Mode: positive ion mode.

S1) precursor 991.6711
[70.0654,17] "C4H8N+"
[72.0810,5] "C4H10N+"
[84.0445,8] "C4H6NO+"
[86.0964,46] "C5H12N+"
[101.0711,6] "C4H9N2O+"
[104.1071,100] "C5H14NO+"
[184.0733,95] "C5H15NO4P+"
[247.7233,5]
[496.3390,47] "C24H51NO7P+"
[810.7294,5]
Call: Ion formula C48H101N2O14P2+; adduct and structure open. Class: Glycerophospholipids. (p = 0.98). Eluted at 374 s.

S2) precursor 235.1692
[57.0704,20] "C4H9+ (C11H14O2 lost)"
[84.9598,2]
[179.1066,29] "C11H15O2+ (C4H8 lost)"
[235.1693,100] "C15H23O2+ (precursor)"
Call: Likely formula C15H22O2 ([M+H]+, ion C15H23O2+). (p = 0.97). Eluted at 379 s.
Chance of each structure for C15H22O2 [M+H]+: 44% 3,5-Ditert-butyl-4-hydroxybenzaldehyde, CC(C)(C)c1cc(C=O)cc(C(C)(C)C)c1O | 12% 3,5-Di-tert-butylsalicylaldehyde, CC(C)(C)c1cc(C=O)c(O)c(C(C)(C)C)c1 | 5% 5-tert-butyl-2,2,7-trimethyl-3H-1-benzofuran-6-ol, Cc1c(O)c(C(C)(C)C)cc2c1OC(C)(C)C2 | 39% other

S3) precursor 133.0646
[53.0391,4] "C4H5+ (C5H4O lost)"
[74.9379,4]
[79.0544,23] "C6H7+ (C3H2O lost)"
[89.0020,19]
[98.0073,8]
[103.0543,6] "C8H7+ (CH2O lost)"
[105.0699,59] "C8H9+ (CO lost)"
[115.9641,4]
[123.0804,15]
[133.0650,100] "C9H9O+ (precursor)"
Call: Ion formula C9H9O+; adduct and structure open. (p = 1.00). Eluted at 380 s.

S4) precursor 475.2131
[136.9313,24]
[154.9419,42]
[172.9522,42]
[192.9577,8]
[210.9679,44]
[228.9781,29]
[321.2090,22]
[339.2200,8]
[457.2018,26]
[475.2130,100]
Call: Unassigned. Eluted at 380 s.

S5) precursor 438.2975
[84.0809,11] "C5H10N+"
[155.0106,6] "C3H8O5P+"
[266.2840,100] "C18H36N+ (C3H9O6P lost)"
[267.2877,12]
[284.2946,47] "C18H38NO+ (C3H7O5P lost)"
[364.2623,5] "C18H39NO4P+ (C3H6O2 lost)"
[420.2872,21] "C21H43NO5P+ (H2O lost)"
[438.2975,19] "C21H45NO6P+ (precursor)"
Call: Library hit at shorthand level: LPE O-16:1 | C21H44NO6P | [M+H]+. Belongs to ether lysophosphatidylethanolamine. Eluted at 381 s.

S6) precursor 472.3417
[60.0812,43] "C3H10N+"
[67.0545,32] "C5H7+"
[79.0544,21] "C6H7+"
[81.0701,29] "C6H9+"
[85.0286,100] "C4H5O2+"
[91.0543,19] "C7H7+"
[93.0700,27] "C7H9+"
[95.0857,23] "C7H11+"
[105.0697,16] "C8H9+"
[472.3434,81] "C29H46NO4+ (precursor)"
Call: Ion formula C29H46NO4+; adduct and structure open. Class: Fatty Acyls. (p = 1.00). Eluted at 386 s.

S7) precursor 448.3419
[60.0812,23] "C3H10N+"
[67.0546,14] "C5H7+"
[79.0544,8] "C6H7+"
[81.0700,16] "C6H9+"
[85.0285,100] "C4H5O2+"
[93.0698,12] "C7H9+"
[95.0855,14] "C7H11+"
[107.0854,7] "C8H11+"
[121.1011,7] "C9H13+"
[448.3420,57] "C27H46NO4+ (precursor)"
Call: C27H45NO4, seen as [M+H]+: CAR 20:4. The chain is known only by its carbons and double bonds. Class: acylcarnitine. Eluted at 387 s.

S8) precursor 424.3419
[60.0812,14] "C3H10N+"
[69.0701,7] "C5H9+"
[83.0857,6] "C6H11+"
[85.0285,100] "C4H5O2+"
[424.3418,41] "C25H46NO4+ (precursor)"
Call: Ion formula C25H46NO4+; adduct and structure open. Class: Fatty Acyls. (p = 1.00). Eluted at 388 s.

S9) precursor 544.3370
[86.0966,15] "C5H12N+"
[104.1070,100] "C5H14NO+"
[146.9815,14] "C2H5NaO4P+"
[485.2646,30] "C23H43NaO7P+ (C3H9N lost)"
Call: LPC 18:1, C26H52NO7P, [M+Na]+ (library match). Double-bond position and branching are not determined. Belongs to lysophosphatidylcholine. Eluted at 388 s.

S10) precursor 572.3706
[60.0812,6] "C3H10N+"
[86.0965,22] "C5H12N+"
[104.1070,87] "C5H14NO+"
[124.9998,8] "C2H6O4P+"
[184.0734,100] "C5H15NO4P+"
Call: lysophosphatidylcholine; LPC 22:4; C30H54NO7P; [M+H]+. Eluted at 388 s.

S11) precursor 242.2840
[57.0704,41] "C4H9+ (C12H27N lost)"
[71.0859,41] "C5H11+ (C11H25N lost)"
[85.1014,11] "C6H13+ (C10H23N lost)"
[201.1761,5]
[208.8840,7]
[242.2842,100] "C16H36N+ (precursor)"
Call: Ion formula C16H36N+; adduct and structure open. Class: Organonitrogen compounds. (p = 1.00). Eluted at 389 s.

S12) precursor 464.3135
[81.0701,8] "C6H9+"
[84.0809,10] "C5H10N+"
[95.0856,12] "C7H11+"
[292.2996,100] "C20H38N+ (C3H9O6P lost)"
[293.3031,11]
[310.3101,68] "C20H40NO+ (C3H7O5P lost)"
[311.3131,8]
[390.2769,9] "C20H41NO4P+ (C3H6O2 lost)"
[446.3033,29] "C23H45NO5P+ (H2O lost)"
[464.3139,28] "C23H47NO6P+ (precursor)"
Call: Likely formula C23H46NO6P ([M+H]+, ion C23H47NO6P+). (p = 0.98). Eluted at 390 s.
Chance of each structure for C23H46NO6P [M+H]+: 13% CCCCCC=CCC=CCCCCCCCCNCCOP(=O)(O)OCC(O)CO (in silico) | 87% other

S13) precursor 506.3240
[62.0605,26] "C2H8NO+"
[67.0546,7] "C5H7+"
[81.0700,15] "C6H9+"
[88.0394,100] "C3H6NO2+"
[95.0855,12] "C7H11+"
[98.9844,6] "H4O4P+"
[109.1012,6] "C8H13+"
[155.0107,42] "C3H8O5P+"
[265.2528,6] "C18H33O+"
[365.3053,49] "C23H41O3+ (C2H8NO4P lost)"
Call: [M+H]+ of LPE 20:2, C25H48NO7P (rule-based lipid annotation). Double-bond position and branching are not determined. Eluted at 391 s.

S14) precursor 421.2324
[141.0884,2] "C6H14NaO2+"
[146.9817,49] "C2H5NaO4P+"
[203.0439,7] "C6H13NaO4P+"
[221.0549,12] "C6H15NaO5P+"
[321.1436,34] "C12H27NaO6P+ (C6H12O lost)"
[421.2324,100] "C18H39NaO7P+ (precursor)"
Call: Likely formula C18H39O7P ([M+Na]+, ion C18H39NaO7P+). (p = 1.00). Eluted at 393 s.
Chance of each structure for C18H39O7P [M+Na]+: 17% Tri(butoxyethyl)phosphate, CCCCOCCOP(=O)(OCCOCCCC)OCCOCCCC | 83% other

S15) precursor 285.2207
[129.0695,30] "C10H9+ (C10H20O lost)"
[131.0858,13] "C10H11+ (C10H18O lost)"
[145.1012,14] "C11H13+ (C9H16O lost)"
[157.1015,13] "C12H13+ (C8H16O lost)"
[171.1171,7] "C13H15+ (C7H14O lost)"
[173.0961,7] "C12H13O+ (C8H16 lost)"
[183.1172,17] "C14H15+ (C6H14O lost)"
[241.1950,14] "C18H25+ (C2H4O lost)"
[267.2113,18] "C20H27+ (H2O lost)"
[285.2210,100] "C20H29O+ (precursor)"
Call: Ion formula C20H29O+; adduct and structure open. (p = 1.00). Eluted at 394 s.

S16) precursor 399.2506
[55.0547,36] "C4H7+"
[57.0704,61] "C4H9+ (piece *CCCC)"
[83.0856,32] "C6H11+"
[98.9842,10] "H4O4P+"
[101.0961,44] "C6H13O+ (piece *CCOCCCC)"
[119.0853,14] "C9H11+"
[143.0107,15] "C2H8O5P+"
[199.0732,100] "C6H16O5P+"
[299.1607,12] "C12H28O6P+ (piece *OP(=O)(OCCOCCCC)OCCOCCCC)"
[399.2480,7] "C18H40O7P+ (precursor)"
Call: [M+H]+ of C18H39O7P: Tri(butoxyethyl)phosphate, CCCCOCCOP(=O)(OCCOCCCC)OCCOCCCC. (p = 0.95). Eluted at 397 s.
Chance of each structure for C18H39O7P [M+H]+: 95% Tri(butoxyethyl)phosphate, CCCCOCCOP(=O)(OCCOCCCC)OCCOCCCC | 5% other

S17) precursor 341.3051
[57.0704,61] "C4H9+"
[69.0701,14] "C5H9+"
[71.0858,46] "C5H11+"
[81.0701,14] "C6H9+"
[83.0857,17] "C6H11+"
[85.1013,39] "C6H13+"
[95.0855,30] "C7H11+"
[97.1012,19] "C7H13+"
[109.1011,16] "C8H13+"
[341.3048,100] "C21H41O3+ (precursor)"
Call: Ion formula C21H41O3+; adduct and structure open. (p = 1.00). Eluted at 399 s.

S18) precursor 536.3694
[86.0966,13] "C5H12N+"
[99.0437,6] "C5H7O2+"
[104.1069,90] "C5H14NO+"
[173.0809,11] "C8H13O4+"
[184.0735,100] "C5H15NO4P+"
[284.0528,6]
[287.2863,6]
[313.2730,6] "C19H37O3+"
[361.8842,5]
Call: Level 3: LPC 19:1 | C27H54NO7P | [M+H]+. Eluted at 401 s.

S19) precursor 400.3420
[60.0812,11] "C3H10N+"
[85.0285,100] "C4H5O2+"
[341.2686,5] "C20H37O4+ (C3H9N lost)"
[400.3421,35] "C23H46NO4+ (precursor)"
Call: Ion formula C23H46NO4+; adduct and structure open. Class: Fatty Acyls. (p = 1.00). Eluted at 402 s.

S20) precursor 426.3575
[60.0812,13] "C3H10N+"
[85.0285,100] "C4H5O2+"
[426.3578,32] "C25H48NO4+ (precursor)"
Call: Ion formula C25H48NO4+; adduct and structure open. (p = 1.00). Eluted at 411 s.

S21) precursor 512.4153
[89.0597,100] "C4H9O2+"
[133.0859,70] "C6H13O3+"
[177.1121,15] "C8H17O4+"
[327.2012,28] "C14H31O8+ (C12H27N lost)"
Call: Likely formula C26H54O8 ([M+NH4]+, ion C26H58NO8+). Class: Organooxygen compounds. (p = 0.96). Eluted at 418 s.
Chance of each structure for C26H54O8 [M+NH4]+: 30% Dodecylheptaglycol, CCCCCCCCCCCCOCCOCCOCCOCCOCCOCCOCCO | 5% CCCCCCCCCCC(C)OCCOCCOCCOCCOCCOCCOCCO (in silico) | 65% other

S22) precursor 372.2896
[62.0605,100] "C2H8NO+"
[67.0546,15] "C5H7+"
[79.0543,11] "C6H7+"
[93.0699,12] "C7H9+"
[131.0855,16] "C10H11+"
[133.1009,12] "C10H13+"
[145.1015,12] "C11H13+"
[293.2270,13] "C22H29+ (C2H9NO2 lost)"
[311.2361,20] "C22H31O+ (C2H7NO lost)"
[372.2895,40] "C24H38NO2+ (precursor)"
Call: NAE 22:6, C24H37NO2, [M+H]+; N-acylethanolamine by its class-specific fragments. Eluted at 418 s.

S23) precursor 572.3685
[86.0965,15] "C5H12N+"
[104.1071,100] "C5H14NO+"
[146.9815,14] "C2H5NaO4P+"
[513.2952,23] "C25H47NaO7P+ (C3H9N lost)"
[572.3688,4] "C28H56NNaO7P+ (precursor)"
Call: Likely formula C28H56NO7P ([M+Na]+, ion C28H56NNaO7P+). Class: Glycerophospholipids. (p = 0.98). Eluted at 419 s.

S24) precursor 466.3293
[84.0810,10] "C5H10N+"
[155.0105,7] "C3H8O5P+"
[294.3152,100] "C20H40N+ (C3H9O6P lost)"
[295.3182,10]
[312.3256,46] "C20H42NO+ (C3H7O5P lost)"
[313.3286,5]
[392.2902,5]
[448.3192,18] "C23H47NO5P+ (H2O lost)"
[466.3293,20] "C23H49NO6P+ (precursor)"
Call: Likely formula C23H48NO6P ([M+H]+, ion C23H49NO6P+). Class: Glycerophospholipids. (p = 0.95). Eluted at 419 s.

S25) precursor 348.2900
[62.0605,100] "C2H8NO+"
[81.0701,13] "C6H9+"
[95.0856,7] "C7H11+"
[119.0855,13] "C9H11+"
[121.1009,7] "C9H13+"
[203.1795,15] "C15H23+ (C7H15NO2 lost)"
[245.2263,11] "C18H29+ (C4H9NO2 lost)"
[269.2265,13] "C20H29+ (C2H9NO2 lost)"
[287.2382,20] "C20H31O+ (C2H7NO lost)"
[348.2908,39] "C22H38NO2+ (precursor)"
Call: Lipid: NAE 20:4 (C22H37NO2, [M+H]+). Eluted at 420 s.

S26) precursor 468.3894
[89.0598,100]
[133.0860,60]
[177.1122,17]
[195.1229,4] "C8H19O5+"
[283.1750,40] "C12H27O7+ (C12H27N lost)"
Call: Likely formula C24H50O7 ([M+NH4]+, ion C24H54NO7+). Class: Organooxygen compounds. (p = 0.90). Eluted at 420 s.
Chance of each structure for C24H50O7 [M+NH4]+: 15% Hexaethylene glycol monododecyl ether, CCCCCCCCCCCCOCCOCCOCCOCCOCCOCCO | 5% CCCCCCCCCCC(C)OCCOCCOCCOCCOCCOCCO (in silico) | 4% CCCCCCCC(CCCC)OCCOCCOCCOCCOCCOCCO | 76% other

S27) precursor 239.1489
[89.0598,100] "C4H9O2+ (C6H14O4 lost)"
[133.0861,38] "C6H13O3+ (C4H10O3 lost)"
[192.9117,14]
[210.9222,5]
Call: Ion formula C10H23O6+; adduct and structure open. Class: Organooxygen compounds. Possibly formed in the source. (p = 1.00). Eluted at 421 s.

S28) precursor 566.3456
[57.0703,16] "C4H9+"
[71.0859,21] "C5H11+"
[81.0698,11] "C6H9+"
[85.0286,63] "C4H5O2+"
[85.1013,7] "C6H13+"
[95.0854,15] "C7H11+"
[155.0105,6] "C3H8O5P+"
[341.3071,6]
[425.3266,100] "C25H45O5+ (C2H8NO4P lost)"
[426.3320,6]
Call: Ion formula C27H53NO9P+; adduct and structure open. (p = 0.96). Eluted at 423 s.

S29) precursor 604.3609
[57.0703,25] "C4H9+"
[71.0858,10] "C5H11+"
[81.0337,100] "C5H5O+"
[81.0700,7] "C6H9+"
[83.0858,9] "C6H11+"
[85.1012,7] "C6H13+"
[95.0855,19] "C7H11+"
[109.1011,6] "C8H13+"
[463.3423,75] "C28H47O5+ (C2H8NO4P lost)"
[464.3445,9]
Call: Ion formula C30H55NO9P+; adduct and structure open. Class: Glycerophospholipids. (p = 0.94). Eluted at 424 s.

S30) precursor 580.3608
[57.0704,19] "C4H9+"
[71.0494,49] "C4H7O+"
[71.0857,12] "C5H11+"
[85.1013,10] "C6H13+"
[95.0854,12] "C7H11+"
[99.0441,41] "C5H7O2+"
[109.1010,10] "C8H13+"
[173.0809,10] "C8H13O4+"
[439.3416,100] "C26H47O5+ (C2H8NO4P lost)"
[440.3436,14]
Call: Ion formula C28H55NO9P+; adduct and structure open. Class: Glycerophospholipids. (p = 1.00). Eluted at 432 s.

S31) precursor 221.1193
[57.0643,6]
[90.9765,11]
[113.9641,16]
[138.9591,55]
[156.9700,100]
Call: Unknown. Eluted at 434 s.

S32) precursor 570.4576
[89.0598,100] "C4H9O2+"
[133.0859,63] "C6H13O3+"
[177.1122,19] "C8H17O4+"
[371.2274,17] "C16H35O9+ (C13H29N lost)"
Call: Likely formula C29H60O9 ([M+NH4]+, ion C29H64NO9+). (p = 0.96). Eluted at 441 s.
Chance of each structure for C29H60O9 [M+NH4]+: 26% CCCCCCCCCCCC(C)OCCOCCOCCOCCOCCOCCOCCOCCO | 14% CCCCCCCCCCCCCOCCOCCOCCOCCOCCOCCOCCOCCO | 4% CCCCCCCCCCC(CC)OCCOCCOCCOCCOCCOCCOCCOCCO (in silico) | 3% CCCCCCC(CCCCCC)OCCOCCOCCOCCOCCOCCOCCOCCO (in silico) | 53% other

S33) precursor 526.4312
[89.0597,100]
[133.0859,66]
[177.1121,15]
[327.2012,24] "C14H31O8+ (C13H29N lost)"
[341.3051,7]
Call: Likely formula C27H56O8 ([M+NH4]+, ion C27H60NO8+). Class: Organooxygen compounds. (p = 0.98). Eluted at 441 s.
Chance of each structure for C27H56O8 [M+NH4]+: 19% CCCCCCCCCCCCCOCCOCCOCCOCCOCCOCCOCCO | 10% CCCCCCCCCCCC(C)OCCOCCOCCOCCOCCOCCOCCO (in silico) | 71% other

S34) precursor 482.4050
[89.0598,100]
[133.0859,57]
[177.1121,17]
[283.1749,38] "C12H27O7+ (C13H29N lost)"
Call: Likely formula C25H52O7 ([M+NH4]+, ion C25H56NO7+). Class: Organooxygen compounds. (p = 0.93). Eluted at 442 s.
Chance of each structure for C25H52O7 [M+NH4]+: 28% CCCCCCCCCCCCCOCCOCCOCCOCCOCCOCCO | 6% CCCCCCCCCCCC(C)OCCOCCOCCOCCOCCOCCO (in silico) | 66% other

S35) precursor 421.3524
[89.0598,100]
[133.0860,56]
[177.1114,5]
[195.1224,6] "C8H19O5+"
[239.1488,25] "C10H23O6+ (C13H26 lost)"
Call: Likely formula C23H48O6 ([M+H]+, ion C23H49O6+). Class: Organooxygen compounds. (p = 0.99). Eluted at 444 s.
Chance of each structure for C23H48O6 [M+H]+: 16% 2-[2-[2-[2-(2-tridecoxyethoxy)ethoxy]ethoxy]ethoxy]ethanol, CCCCCCCCCCCCCOCCOCCOCCOCCOCCO | 8% CCCCCCCCCCCC(C)OCCOCCOCCOCCOCCO (in silico) | 76% other

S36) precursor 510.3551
[59.0458,7]
[62.0606,45] "C2H8NO+"
[68.0732,6]
[244.8499,8]
[259.2939,7]
[338.3404,13]
[369.3365,100] "C23H45O3+ (C2H8NO4P lost)"
[370.3390,19]
Call: Fragments are those of a lysophosphatidylethanolamine. Mass fits LPE 20:0, C25H52NO7P, as [M+H]+. Branching and the place of the chain on the backbone are not determined. Eluted at 446 s.

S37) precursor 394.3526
[89.0598,100]
[107.0704,6] "C4H11O3+"
[133.0860,44]
[151.0967,5] "C6H15O4+"
[177.1124,4]
[195.1229,93] "C8H19O5+ (C13H29N lost)"
Call: Likely formula C21H44O5 ([M+NH4]+, ion C21H48NO5+). Class: Organooxygen compounds. (p = 0.98). Eluted at 446 s.
Chance of each structure for C21H44O5 [M+NH4]+: 13% 2-[2-[2-(2-tridecoxyethoxy)ethoxy]ethoxy]ethanol, CCCCCCCCCCCCCOCCOCCOCCOCCO | 6% 2-[2-[2-(2-tridecan-7-yloxyethoxy)ethoxy]ethoxy]ethanol, CCCCCCC(CCCCCC)OCCOCCOCCOCCO | 4% CCCCCCCCCCCC(C)OCCOCCOCCOCCO (in silico) | 77% other

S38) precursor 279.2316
[67.0547,73] "C5H7+"
[81.0700,100] "C6H9+ (C12H22O2 lost)"
[95.0856,99] "C7H11+ (C11H20O2 lost)"
[109.1012,67] "C8H13+ (C10H18O2 lost)"
[121.1009,10] "C9H13+ (C9H18O2 lost)"
[123.1169,47] "C9H15+ (C9H16O2 lost)"
[137.1324,11] "C10H17+ (C8H14O2 lost)"
[192.9113,28]
[210.9226,12]
[279.2313,58] "C18H31O2+ (precursor)"
Call: Ion formula C18H31O2+; adduct and structure open. (p = 1.00). Eluted at 448 s.

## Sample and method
Source: Mus musculus
MS platform: Q Exactive
Preparation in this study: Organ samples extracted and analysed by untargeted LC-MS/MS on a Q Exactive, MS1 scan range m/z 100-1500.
Sample: material: brain; sex: female
Study: ABX 3D Mouse Plates 22-28
Keywords: 3DMouse
